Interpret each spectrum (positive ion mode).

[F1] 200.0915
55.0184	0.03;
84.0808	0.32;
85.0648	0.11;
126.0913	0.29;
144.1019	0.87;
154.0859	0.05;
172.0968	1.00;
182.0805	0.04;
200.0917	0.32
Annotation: Ion formula C9H14NO4+; adduct and structure open. Confidence 0.99. Elutes at 7.0 min.
Ranked candidates for C9H13NO4 [M+H]+: 0.16 1-(2-oxopropanoyl)piperidine-2-carboxylic acid, CC(=O)C(=O)N1CCCCC1C(=O)O | 0.84 not listed
Annotated peaks: 200.0917: C9H14NO4+ precursor | 182.0805: C9H12NO3+ (loss of H2O) | 172.0968: C8H14NO3+ (loss of CO) | 154.0859: C8H12NO2+ (loss of CH2O2) | 144.1019: C7H14NO2+ (loss of C2O2) | 126.0913: C7H12NO+ (loss of C2H2O3) | 85.0648: C5H9O+ (loss of C4H5NO3) | 84.0808: C5H10N+ (loss of C4H4O4)

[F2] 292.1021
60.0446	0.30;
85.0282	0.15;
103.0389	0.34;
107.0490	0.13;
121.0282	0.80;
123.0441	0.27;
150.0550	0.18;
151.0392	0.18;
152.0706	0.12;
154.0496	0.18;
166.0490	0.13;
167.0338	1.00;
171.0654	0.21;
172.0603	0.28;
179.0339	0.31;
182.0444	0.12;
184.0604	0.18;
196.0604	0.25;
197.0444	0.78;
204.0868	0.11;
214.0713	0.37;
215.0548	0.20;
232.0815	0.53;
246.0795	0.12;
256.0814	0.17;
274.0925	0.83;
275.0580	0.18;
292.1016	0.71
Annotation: Ion formula C11H18NO8+; adduct and structure open. Likely class: Organooxygen compounds. Confidence 1.00. Elutes at 7.0 min.
Annotated peaks: 292.1016: C11H18NO8+ precursor | 274.0925: C11H16NO7+ (loss of H2O) | 256.0814: C11H14NO6+ (loss of 2 H2O) | 232.0815: C9H14NO6+ (loss of C2H4O2) | 215.0548: C9H11O6+ (loss of C2H7NO2) | 214.0713: C9H12NO5+ (loss of C2H6O3) | 204.0868: C8H14NO5+ (loss of C3H4O3) | 197.0444: C9H9O5+ (loss of C2H9NO3) | 196.0604: C9H10NO4+ (loss of C2H8O4) | 184.0604: C8H10NO4+ (loss of C3H8O4) | 182.0444: C8H8NO4+ (loss of C3H10O4) | 179.0339: C9H7O4+ (loss of C2H11NO4) | 172.0603: C7H10NO4+ (loss of C4H8O4) | 171.0654: C8H11O4+ (loss of C3H7NO4) | 167.0338: C8H7O4+ (loss of C3H11NO4) | 166.0490: C8H8NO3+ (loss of C3H10O5) | 154.0496: C7H8NO3+ (loss of C4H10O5) | 152.0706: C8H10NO2+ (loss of C3H8O6) | 151.0392: C8H7O3+ (loss of C3H11NO5) | 150.0550: C8H8NO2+ (loss of C3H10O6) | 123.0441: C7H7O2+ (loss of C4H11NO6) | 121.0282: C7H5O2+ (loss of C4H13NO6) | 107.0490: C7H7O+ (loss of C4H11NO7) | 103.0389: C4H7O3+ (loss of C7H11NO5) | 85.0282: C4H5O2+ | 60.0446: C2H6NO+

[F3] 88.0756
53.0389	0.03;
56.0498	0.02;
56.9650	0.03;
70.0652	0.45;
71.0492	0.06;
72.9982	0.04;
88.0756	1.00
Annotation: Ion C4H10NO+, likely [M+H]+ of C4H9NO; structure open. Confidence 0.96. Elutes at 7.1 min.
Ranked candidates for C4H9NO [M+H]+: 0.10 3-iminobutan-2-ol, CC(=N)C(C)O | 0.08 4-iminobutan-2-ol, CC(O)CC=N | 0.05 4-iminobutan-1-ol, N=CCCCO | 0.77 not listed
Annotated peaks: 88.0756: C4H10NO+ precursor | 71.0492: C4H7O+ (loss of NH3) | 70.0652: C4H8N+ (loss of H2O) | 53.0389: C4H5+ (loss of H2O + NH3)

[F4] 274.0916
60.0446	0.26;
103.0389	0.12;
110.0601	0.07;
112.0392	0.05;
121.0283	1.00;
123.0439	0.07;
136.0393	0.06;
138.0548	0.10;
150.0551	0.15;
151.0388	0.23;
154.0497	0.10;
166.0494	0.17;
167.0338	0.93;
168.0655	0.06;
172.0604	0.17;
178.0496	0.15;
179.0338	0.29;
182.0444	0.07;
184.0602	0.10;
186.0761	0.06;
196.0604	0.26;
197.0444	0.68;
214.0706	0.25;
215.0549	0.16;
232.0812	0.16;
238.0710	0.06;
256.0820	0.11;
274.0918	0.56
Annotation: Ion formula C11H16NO7+; adduct and structure open. Likely class: Organooxygen compounds. Confidence 1.00. Co-elutes with F2, which gives this ion as a fragment: possibly formed in the source. Elutes at 7.1 min.
Annotated peaks: 274.0918: C11H16NO7+ precursor | 256.0820: C11H14NO6+ (loss of H2O) | 238.0710: C11H12NO5+ (loss of 2 H2O) | 232.0812: C9H14NO6+ (loss of C2H2O) | 215.0549: C9H11O6+ (loss of C2H5NO) | 214.0706: C9H12NO5+ (loss of C2H4O2) | 197.0444: C9H9O5+ (loss of C2H7NO2) | 196.0604: C9H10NO4+ (loss of C2H6O3) | 186.0761: C8H12NO4+ (loss of C3H4O3) | 184.0602: C8H10NO4+ (loss of C3H6O3) | 182.0444: C8H8NO4+ (loss of C3H8O3) | 179.0338: C9H7O4+ (loss of C2H9NO3) | 178.0496: C9H8NO3+ (loss of C2H8O4) | 172.0604: C7H10NO4+ (loss of C4H6O3) | 168.0655: C8H10NO3+ (loss of C3H6O4) | 167.0338: C8H7O4+ (loss of C3H9NO3) | 166.0494: C8H8NO3+ (loss of C3H8O4) | 154.0497: C7H8NO3+ (loss of C4H8O4) | 151.0388: C8H7O3+ (loss of C3H9NO4) | 150.0551: C8H8NO2+ (loss of C3H8O5) | 138.0548: C7H8NO2+ (loss of C4H8O5) | 136.0393: C7H6NO2+ (loss of C4H10O5) | 123.0439: C7H7O2+ (loss of C4H9NO5) | 121.0283: C7H5O2+ (loss of C4H11NO5) | 112.0392: C5H6NO2+ (loss of C6H10O5) | 110.0601: C6H8NO+ (loss of C5H8O6) | 103.0389: C4H7O3+ (loss of C7H9NO4) | 60.0446: C2H6NO+

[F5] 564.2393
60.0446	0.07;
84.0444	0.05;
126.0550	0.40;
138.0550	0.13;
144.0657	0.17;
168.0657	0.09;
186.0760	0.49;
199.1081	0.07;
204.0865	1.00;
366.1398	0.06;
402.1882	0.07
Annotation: Ion C23H38N3O13+, likely [M+H]+ of C23H37N3O13; structure open. Likely class: Organooxygen compounds. Confidence 0.94. Elutes at 7.1 min.
Annotated peaks: 366.1398: C14H24NO10+ (loss of C9H14N2O3) | 204.0865: C8H14NO5+ | 199.1081: C9H15N2O3+ | 186.0760: C8H12NO4+ | 168.0657: C8H10NO3+ | 144.0657: C6H10NO3+ | 138.0550: C7H8NO2+ | 126.0550: C6H8NO2+ | 84.0444: C4H6NO+ | 60.0446: C2H6NO+

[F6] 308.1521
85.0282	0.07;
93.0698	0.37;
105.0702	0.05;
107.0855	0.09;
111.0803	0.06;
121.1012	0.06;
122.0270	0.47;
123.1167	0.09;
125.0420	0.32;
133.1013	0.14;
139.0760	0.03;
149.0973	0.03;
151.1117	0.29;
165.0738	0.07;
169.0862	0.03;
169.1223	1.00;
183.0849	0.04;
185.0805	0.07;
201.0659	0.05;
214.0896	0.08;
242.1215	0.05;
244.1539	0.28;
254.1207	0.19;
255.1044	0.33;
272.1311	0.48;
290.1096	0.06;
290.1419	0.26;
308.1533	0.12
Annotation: Ion C13H26NO5S+, likely [M+H]+ of C13H25NO5S; structure open. Confidence 0.87. Elutes at 7.1 min.
Annotated peaks: 308.1533: C13H26NO5S+ precursor | 290.1419: C13H24NO4S+ (loss of H2O) | 272.1311: C13H22NO3S+ (loss of 2 H2O) | 255.1044: C13H19O3S+ (loss of 2 H2O + NH3) | 254.1207: C13H20NO2S+ (loss of 3 H2O) | 244.1539: C12H22NO4+ (loss of CH4OS) | 242.1215: C12H20NO2S+ (loss of CH6O3) | 214.0896: C10H16NO2S+ (loss of C3H10O3) | 185.0805: C9H13O4+ (loss of C4H13NOS) | 169.1223: C10H17O2+ (loss of C3H9NO3S) | 165.0738: C10H13S+ (loss of C3H13NO5) | 151.1117: C10H15O+ (loss of C3H11NO4S) | 133.1013: C10H13+ (loss of C3H13NO5S) | 125.0420: C7H9S+ (loss of C6H17NO5) | 123.1167: C9H15+ (loss of C4H11NO5S) | 122.0270: C3H8NO2S+ (loss of C10H18O3) | 121.1012: C9H13+ (loss of C4H13NO5S) | 111.0803: C7H11O+ (loss of C6H15NO4S) | 107.0855: C8H11+ | 105.0702: C8H9+ | 93.0698: C7H9+ | 85.0282: C4H5O2+

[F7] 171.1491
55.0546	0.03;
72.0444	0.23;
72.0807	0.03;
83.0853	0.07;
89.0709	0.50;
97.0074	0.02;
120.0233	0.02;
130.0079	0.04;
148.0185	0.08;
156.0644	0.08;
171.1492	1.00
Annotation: Ion C9H19N2O+, likely [M+H]+ of C9H18N2O; structure open. Confidence 0.92. Elutes at 7.1 min.
Ranked candidates for C9H18N2O [M+H]+: 0.37 3-Cyclohexyl-1,1-dimethylurea, CN(C)C(=O)NC1CCCCC1 | 0.63 not listed
Annotated peaks: 171.1492: C9H19N2O+ precursor | 89.0709: C3H9N2O+ (loss of C6H10) | 83.0853: C6H11+ (loss of C3H8N2O) | 72.0807: C4H10N+ (loss of C5H9NO) | 72.0444: C3H6NO+ (loss of C6H13N) | 55.0546: C4H7+ (loss of C5H12N2O)

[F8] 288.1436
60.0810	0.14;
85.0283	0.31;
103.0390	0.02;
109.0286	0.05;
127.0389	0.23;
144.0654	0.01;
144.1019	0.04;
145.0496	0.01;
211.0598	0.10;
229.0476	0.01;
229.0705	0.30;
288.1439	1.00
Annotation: Ion formula C13H22NO6+; adduct and structure open. Likely class: Fatty Acyls. Confidence 1.00. Elutes at 7.2 min.
Annotated peaks: 288.1439: C13H22NO6+ precursor | 229.0705: C10H13O6+ (loss of C3H9N) | 211.0598: C10H11O5+ (loss of C3H11NO) | 144.1019: C7H14NO2+ (loss of C6H8O4) | 127.0389: C6H7O3+ (loss of C7H15NO3) | 109.0286: C6H5O2+ (loss of C7H17NO4) | 103.0390: C4H7O3+ (loss of C9H15NO3) | 85.0283: C4H5O2+ | 60.0810: C3H10N+

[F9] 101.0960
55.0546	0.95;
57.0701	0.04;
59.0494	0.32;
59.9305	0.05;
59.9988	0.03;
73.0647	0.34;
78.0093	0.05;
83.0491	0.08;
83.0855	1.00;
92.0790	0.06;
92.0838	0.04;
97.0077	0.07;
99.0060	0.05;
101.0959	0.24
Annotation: Ion C6H13O+, likely [M+H]+ of C6H12O; structure open. Confidence 0.78. Elutes at 7.2 min.
Annotated peaks: 101.0959: C6H13O+ precursor | 83.0855: C6H11+ (loss of H2O) | 73.0647: C4H9O+ (loss of C2H4) | 59.0494: C3H7O+ (loss of C3H6) | 55.0546: C4H7+ (loss of C2H6O)

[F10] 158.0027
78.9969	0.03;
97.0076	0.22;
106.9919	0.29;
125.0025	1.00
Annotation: Unknown. Elutes at 7.2 min.

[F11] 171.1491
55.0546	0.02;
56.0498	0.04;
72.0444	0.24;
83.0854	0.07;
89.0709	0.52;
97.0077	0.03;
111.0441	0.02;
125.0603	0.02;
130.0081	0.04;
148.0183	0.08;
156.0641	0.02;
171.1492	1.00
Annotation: Ion C9H19N2O+, likely [M+H]+ of C9H18N2O; structure open. Confidence 0.92. Elutes at 7.2 min.
Ranked candidates for C9H18N2O [M+H]+: 0.37 3-Cyclohexyl-1,1-dimethylurea, CN(C)C(=O)NC1CCCCC1 | 0.63 not listed
Annotated peaks: 171.1492: C9H19N2O+ precursor | 89.0709: C3H9N2O+ (loss of C6H10) | 83.0854: C6H11+ (loss of C3H8N2O) | 72.0444: C3H6NO+ (loss of C6H13N) | 56.0498: C3H6N+ (loss of C6H13NO)

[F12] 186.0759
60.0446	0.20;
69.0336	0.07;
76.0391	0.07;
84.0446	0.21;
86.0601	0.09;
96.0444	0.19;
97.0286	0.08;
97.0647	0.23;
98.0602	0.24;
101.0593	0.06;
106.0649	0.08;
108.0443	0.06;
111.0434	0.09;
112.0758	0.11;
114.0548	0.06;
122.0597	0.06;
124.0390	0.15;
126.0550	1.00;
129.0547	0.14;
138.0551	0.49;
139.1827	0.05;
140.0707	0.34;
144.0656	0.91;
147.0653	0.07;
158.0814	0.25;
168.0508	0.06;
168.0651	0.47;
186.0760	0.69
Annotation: Ion formula C8H12NO4+; adduct and structure open. Confidence 1.00. Elutes at 7.2 min.
Annotated peaks: 186.0760: C8H12NO4+ precursor | 168.0651: C8H10NO3+ (loss of H2O) | 158.0814: C7H12NO3+ (loss of CO) | 147.0653: C6H11O4+ (loss of C2HN) | 144.0656: C6H10NO3+ (loss of C2H2O) | 140.0707: C7H10NO2+ (loss of CH2O2) | 138.0551: C7H8NO2+ (loss of CH4O2) | 129.0547: C6H9O3+ (loss of C2H3NO) | 126.0550: C6H8NO2+ (loss of C2H4O2) | 124.0390: C6H6NO2+ (loss of C2H6O2) | 122.0597: C7H8NO+ (loss of CH2O2 + H2O) | 114.0548: C5H8NO2+ (loss of C3H4O2) | 112.0758: C6H10NO+ (loss of C2H2O3) | 111.0434: C6H7O2+ (loss of C2H5NO2) | 108.0443: C6H6NO+ (loss of C2H6O3) | 106.0649: C7H8N+ (loss of CH4O4) | 101.0593: C5H9O2+ (loss of C3H3NO2) | 98.0602: C5H8NO+ (loss of C3H4O3) | 97.0647: C6H9O+ (loss of C2H3NO3) | 97.0286: C5H5O2+ (loss of C3H7NO2) | 96.0444: C5H6NO+ (loss of C3H6O3) | 86.0601: C4H8NO+ (loss of C4H4O3) | 84.0446: C4H6NO+ (loss of C4H6O3) | 76.0391: C2H6NO2+ (loss of C6H6O2) | 69.0336: C4H5O+ (loss of C4H7NO3) | 60.0446: C2H6NO+ (loss of C6H6O3)

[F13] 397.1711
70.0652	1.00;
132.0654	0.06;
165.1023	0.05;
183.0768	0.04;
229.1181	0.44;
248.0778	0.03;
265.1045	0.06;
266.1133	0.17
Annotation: Ion C17H25N4O7+, likely [M+H]+ of C17H24N4O7; structure open. Confidence 0.97. Elutes at 7.3 min.
Ranked candidates for C17H24N4O7 [M+H]+: 0.17 O=C1CCC(C(=O)NCC(=O)N2CCCC2C(=O)N2CC(O)CC2C(=O)O)N1 (in silico) | 0.83 not listed
Annotated peaks: 266.1133: C12H16N3O4+ (loss of C5H9NO3) | 229.1181: C10H17N2O4+ (loss of C7H8N2O3) | 183.0768: C8H11N2O3+ | 165.1023: C9H13N2O+ | 132.0654: C5H10NO3+ | 70.0652: C4H8N+

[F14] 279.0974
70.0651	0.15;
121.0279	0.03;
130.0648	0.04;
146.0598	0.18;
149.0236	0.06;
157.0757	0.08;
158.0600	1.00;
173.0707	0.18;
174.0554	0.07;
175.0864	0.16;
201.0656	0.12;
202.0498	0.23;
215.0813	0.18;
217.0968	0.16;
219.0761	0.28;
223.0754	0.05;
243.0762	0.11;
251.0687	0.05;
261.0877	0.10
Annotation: Ion C13H15N2O5+, likely [M+H]+ of C13H14N2O5; structure open. Confidence 0.83. Elutes at 7.3 min.
Ranked candidates for C13H14N2O5 [M+H]+: 0.15 CC(=O)NC(CC1(O)C(=O)Nc2ccccc21)C(=O)O (in silico) | 0.05 CC(=O)N1C(C(=O)O)CC2(O)c3ccccc3NC12O | 0.04 CC(=O)N1C(C(=O)O)CC2(O)c3cc(O)ccc3NC12 | 0.76 not listed
Annotated peaks: 261.0877: C13H13N2O4+ (loss of H2O) | 243.0762: C13H11N2O3+ (loss of 2 H2O) | 219.0761: C11H11N2O3+ (loss of C2H4O2) | 217.0968: C12H13N2O2+ (loss of CH2O3) | 215.0813: C12H11N2O2+ (loss of CH2O2 + H2O) | 202.0498: C11H8NO3+ (loss of C2H7NO2) | 201.0656: C11H9N2O2+ (loss of C2H6O3) | 175.0864: C10H11N2O+ (loss of C3H4O4) | 174.0554: C10H8NO2+ (loss of C3H7NO3) | 173.0707: C10H9N2O+ (loss of C3H6O4) | 158.0600: C10H8NO+ (loss of C3H7NO4) | 157.0757: C10H9N2+ (loss of C3H6O5) | 149.0236: C8H5O3+ (loss of C5H10N2O2) | 146.0598: C9H8NO+ (loss of C4H7NO4) | 130.0648: C9H8N+ (loss of C4H7NO5) | 70.0651: C4H8N+

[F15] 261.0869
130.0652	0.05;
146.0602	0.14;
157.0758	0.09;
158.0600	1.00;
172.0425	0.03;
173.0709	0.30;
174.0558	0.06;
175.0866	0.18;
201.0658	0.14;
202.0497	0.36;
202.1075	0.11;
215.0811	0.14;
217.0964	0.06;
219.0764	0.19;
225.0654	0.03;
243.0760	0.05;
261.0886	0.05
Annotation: Ion C13H13N2O4+, likely [M+H]+ of C13H12N2O4; structure open. Confidence 0.86. Elutes at 7.3 min.
Annotated peaks: 261.0886: C13H13N2O4+ precursor | 243.0760: C13H11N2O3+ (loss of H2O) | 219.0764: C11H11N2O3+ (loss of C2H2O) | 217.0964: C12H13N2O2+ (loss of CO2) | 215.0811: C12H11N2O2+ (loss of CH2O2) | 202.0497: C11H8NO3+ (loss of C2H5NO) | 201.0658: C11H9N2O2+ (loss of C2H4O2) | 175.0866: C10H11N2O+ (loss of C3H2O3) | 174.0558: C10H8NO2+ (loss of C3H5NO2) | 173.0709: C10H9N2O+ (loss of C3H4O3) | 158.0600: C10H8NO+ (loss of C3H5NO3) | 157.0758: C10H9N2+ (loss of C3H4O4) | 146.0602: C9H8NO+ (loss of C4H5NO3) | 130.0652: C9H8N+ (loss of C4H5NO4)

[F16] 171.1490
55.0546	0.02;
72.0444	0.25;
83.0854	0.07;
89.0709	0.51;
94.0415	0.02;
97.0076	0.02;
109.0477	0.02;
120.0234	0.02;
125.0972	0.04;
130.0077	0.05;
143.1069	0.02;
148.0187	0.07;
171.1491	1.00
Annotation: Ion C9H19N2O+, likely [M+H]+ of C9H18N2O; structure open. Confidence 0.92. Elutes at 7.4 min.
Ranked candidates for C9H18N2O [M+H]+: 0.37 3-Cyclohexyl-1,1-dimethylurea, CN(C)C(=O)NC1CCCCC1 | 0.63 not listed
Annotated peaks: 171.1491: C9H19N2O+ precursor | 89.0709: C3H9N2O+ (loss of C6H10) | 83.0854: C6H11+ (loss of C3H8N2O) | 72.0444: C3H6NO+ (loss of C6H13N) | 55.0546: C4H7+ (loss of C5H12N2O)

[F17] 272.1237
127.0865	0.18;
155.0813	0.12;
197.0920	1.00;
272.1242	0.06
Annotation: Ion C11H18N3O5+, likely [M+H]+ of C11H17N3O5; structure open. Likely class: Carboxylic acids and derivatives. Confidence 0.97. Elutes at 7.4 min.
Annotated peaks: 272.1242: C11H18N3O5+ precursor | 197.0920: C9H13N2O3+ (loss of C2H5NO2) | 155.0813: C7H11N2O2+ (loss of C4H7NO3) | 127.0865: C6H11N2O+ (loss of C5H7NO4)

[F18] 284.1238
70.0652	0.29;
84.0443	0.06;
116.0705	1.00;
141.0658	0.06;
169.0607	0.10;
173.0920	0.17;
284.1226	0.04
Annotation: Ion formula C12H18N3O5+; adduct and structure open. Confidence 1.00. Elutes at 7.4 min.
Annotated peaks: 284.1226: C12H18N3O5+ precursor | 173.0920: C7H13N2O3+ (loss of C5H5NO2) | 169.0607: C7H9N2O3+ (loss of C5H9NO2) | 141.0658: C6H9N2O2+ (loss of C6H9NO3) | 116.0705: C5H10NO2+ (loss of C7H8N2O3) | 84.0443: C4H6NO+ | 70.0652: C4H8N+

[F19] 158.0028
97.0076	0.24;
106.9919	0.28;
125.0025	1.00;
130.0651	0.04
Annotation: Not annotated. Elutes at 7.4 min.

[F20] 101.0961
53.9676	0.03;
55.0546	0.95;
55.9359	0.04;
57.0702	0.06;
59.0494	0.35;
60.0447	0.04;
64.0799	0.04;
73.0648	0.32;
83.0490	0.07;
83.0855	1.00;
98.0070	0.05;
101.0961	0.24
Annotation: Ion C6H13O+, likely [M+H]+ of C6H12O; structure open. Confidence 0.78. Elutes at 7.4 min.
Annotated peaks: 101.0961: C6H13O+ precursor | 83.0855: C6H11+ (loss of H2O) | 73.0648: C4H9O+ (loss of C2H4) | 59.0494: C3H7O+ (loss of C3H6) | 57.0702: C4H9+ (loss of C2H4O) | 55.0546: C4H7+ (loss of C2H6O)

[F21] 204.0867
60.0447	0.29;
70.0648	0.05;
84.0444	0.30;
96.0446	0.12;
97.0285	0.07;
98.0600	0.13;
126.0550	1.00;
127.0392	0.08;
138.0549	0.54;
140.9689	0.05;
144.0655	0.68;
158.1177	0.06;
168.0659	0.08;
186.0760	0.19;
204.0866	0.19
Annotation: [M+H-H2O]+, C8H15NO6, CC(=O)NC1C(O)OC(CO)C(O)C1O, N-acetylglucosamine [level 2] The isomer N-Acetyl-D-Mannosamine (CC(=O)NC(C=O)C(O)C(O)C(O)CO) fits about as well. Class: Organic oxygen compounds > Organooxygen compounds. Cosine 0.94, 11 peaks. Elutes at 7.4 min.
Annotated peaks: 204.0866: C8H14NO5+ precursor | 186.0760: C8H12NO4+ (loss of H2O) | 168.0659: C8H10NO3+ (loss of 2 H2O) | 144.0655: C6H10NO3+ (loss of C2H4O2) | 138.0549: C7H8NO2+ (loss of CH6O3) | 127.0392: C6H7O3+ (loss of C2H7NO2) | 126.0550: C6H8NO2+ (loss of C2H6O3) | 98.0600: C5H8NO+ (loss of C3H6O4) | 97.0285: C5H5O2+ (loss of C3H9NO3) | 96.0446: C5H6NO+ (loss of C3H8O4) | 84.0444: C4H6NO+ (loss of C4H8O4) | 60.0447: C2H6NO+ (loss of C6H8O4)

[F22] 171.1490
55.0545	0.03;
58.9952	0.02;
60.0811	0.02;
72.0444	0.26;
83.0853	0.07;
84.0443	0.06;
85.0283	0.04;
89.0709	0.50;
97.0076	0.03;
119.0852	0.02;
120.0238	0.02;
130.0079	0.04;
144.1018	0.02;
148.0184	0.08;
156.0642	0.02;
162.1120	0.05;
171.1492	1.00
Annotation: Ion C9H19N2O+, likely [M+H]+ of C9H18N2O; structure open. Confidence 0.90. Elutes at 7.5 min.
Ranked candidates for C9H18N2O [M+H]+: 0.37 3-Cyclohexyl-1,1-dimethylurea, CN(C)C(=O)NC1CCCCC1 | 0.63 not listed
Annotated peaks: 171.1492: C9H19N2O+ precursor | 89.0709: C3H9N2O+ (loss of C6H10) | 84.0443: C4H6NO+ (loss of C5H13N) | 83.0853: C6H11+ (loss of C3H8N2O) | 72.0444: C3H6NO+ (loss of C6H13N) | 55.0545: C4H7+ (loss of C5H12N2O)

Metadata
Species: Homo sapiens
Preparation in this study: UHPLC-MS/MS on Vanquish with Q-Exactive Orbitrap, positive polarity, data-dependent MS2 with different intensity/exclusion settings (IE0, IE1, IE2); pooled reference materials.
Sample: method: LC-MS/MS positive, data-dependent MS2 setting IE0; material: meconium
Study: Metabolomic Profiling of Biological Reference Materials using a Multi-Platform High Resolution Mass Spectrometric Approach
